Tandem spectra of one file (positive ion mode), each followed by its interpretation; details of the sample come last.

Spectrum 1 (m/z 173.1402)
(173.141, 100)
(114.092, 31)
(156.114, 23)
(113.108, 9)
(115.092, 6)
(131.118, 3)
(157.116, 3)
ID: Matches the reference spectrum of Acetylagmatine. Formula C7H16N4O, ion [M+H]+, structure CC(=O)NCCCCN=C(N)N. RT 31 s.
Fragment ions: 113.108 C6H13N2+; 114.092 C6H12NO+ (piece *CCCCNC(C)=O); 131.118 C6H15N2O+; 156.114 C7H14N3O+; 173.141 precursor

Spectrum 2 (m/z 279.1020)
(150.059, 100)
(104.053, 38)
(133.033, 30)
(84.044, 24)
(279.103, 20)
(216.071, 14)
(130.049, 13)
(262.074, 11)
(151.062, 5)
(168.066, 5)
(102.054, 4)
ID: Neutral formula C10H18N2O5S ([M+H]+); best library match gamma-Glutamylmethionine, SMILES CSCCC(N=C(O)CCC(N)C(=O)O)C(=O)O. A positional isomer or stereoisomer could give the same spectrum. Compound class: Carboxylic acids and derivatives. RT 54 s.
Fragment ions: 84.044 C4H6NO+; 102.054 C4H8NO2+ (piece *CCC(N)C(=O)O); 104.053 C4H10NS+; 130.049 C5H8NO3+; 133.033 C5H9O2S+ (piece *C(CCSC)C(=O)O); 150.059 C5H12NO2S+; 168.066 C8H10NO3+; 262.074 C10H16NO5S+; 279.103 precursor

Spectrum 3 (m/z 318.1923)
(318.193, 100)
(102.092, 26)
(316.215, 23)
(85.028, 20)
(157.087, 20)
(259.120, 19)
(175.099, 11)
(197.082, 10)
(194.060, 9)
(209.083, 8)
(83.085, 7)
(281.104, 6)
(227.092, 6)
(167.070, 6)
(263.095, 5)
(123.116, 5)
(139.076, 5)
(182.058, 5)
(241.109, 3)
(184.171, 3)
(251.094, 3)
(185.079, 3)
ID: [M+H]+ of CAR 8:1;O2, C15H27NO6 (rule-based lipid annotation). Only the carbons, unsaturation and extra oxygens of the chain are known. RT 163 s.
Fragment ions: 83.085 C6H11+; 85.028 C4H5O2+; 102.092 C5H12NO+; 139.076 C8H11O2+; 157.087 C8H13O3+; 167.070 C9H11O3+; 318.193 precursor

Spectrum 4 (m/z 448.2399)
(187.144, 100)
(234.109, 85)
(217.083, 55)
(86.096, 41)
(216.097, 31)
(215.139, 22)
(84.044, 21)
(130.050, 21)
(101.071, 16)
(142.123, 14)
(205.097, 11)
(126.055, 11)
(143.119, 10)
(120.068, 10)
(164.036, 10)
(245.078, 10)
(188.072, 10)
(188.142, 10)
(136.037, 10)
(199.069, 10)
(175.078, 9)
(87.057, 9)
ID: C18H34N5O8+; most likely C18H33N5O8 as [M+H]+. No structure assigned. Likely class: Polypeptides. RT 149 s.
Possible structures for C18H33N5O8 [M+H]+ (probability): CCC(C)C(NC(=O)C(N)C(C)O)C(=O)NC(CC(N)=O)C(=O)NC(C(=O)O)C(C)O (in silico): 7%; CC(C)CC(NC(=O)C(N)C(C)O)C(=O)NC(CC(N)=O)C(=O)NC(C(=O)O)C(C)O (in silico): 4%; none of these: 89%
Fragment ions: 84.044 C4H6NO+; 86.096 C5H12N+; 101.071 C4H9N2O+; 120.068 C7H8N2+•; 126.055 C6H8NO2+; 130.050 C5H8NO3+; 142.123 C8H16NO+; 143.119 C7H15N2O+; 187.144 C9H19N2O2+; 205.097 C11H13N2O2+; 215.139 C10H19N2O3+; 217.083 C8H13N2O5+; 234.109 C8H16N3O5+; 245.078 C9H13N2O6+

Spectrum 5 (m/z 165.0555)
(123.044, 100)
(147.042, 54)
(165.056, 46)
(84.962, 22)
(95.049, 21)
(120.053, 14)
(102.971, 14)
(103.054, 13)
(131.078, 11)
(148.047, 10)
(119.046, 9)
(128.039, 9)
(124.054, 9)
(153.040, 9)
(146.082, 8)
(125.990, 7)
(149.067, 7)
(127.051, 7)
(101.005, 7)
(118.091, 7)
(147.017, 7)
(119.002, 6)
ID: Ion formula C9H9O3+; adduct and structure open. RT 34 s.
Fragment ions: 95.049 C6H7O+; 103.054 C8H7+; 123.044 C7H7O2+; 165.056 precursor

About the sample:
Organism: Homo sapiens
MS platform: maXis
Study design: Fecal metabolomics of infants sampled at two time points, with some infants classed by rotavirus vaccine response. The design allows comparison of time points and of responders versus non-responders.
Clinical group: rotavirus vaccine non-responder
Recent antibiotic use: <6 months
Extract: ethanol extraction
Material: stool
Data set: CMI - UVA Fecal Metabolomics 10.11.2018
MassIVE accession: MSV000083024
